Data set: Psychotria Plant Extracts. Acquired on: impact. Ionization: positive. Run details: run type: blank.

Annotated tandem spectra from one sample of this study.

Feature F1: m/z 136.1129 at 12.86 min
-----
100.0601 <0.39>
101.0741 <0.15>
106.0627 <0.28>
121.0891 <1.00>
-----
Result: The ion is C9H14N+. Confidence 0.95.

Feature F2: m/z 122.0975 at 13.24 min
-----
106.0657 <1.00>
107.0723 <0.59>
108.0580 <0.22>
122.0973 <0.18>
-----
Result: C8H12N+; most likely C8H11N as [M+H]+. No structure assigned. Confidence 0.96.
Possible structures for C8H11N [M+H]+ (probability): N,N-Dimethylaniline, CN(C)c1ccccc1 (0.36) | not listed (0.64)
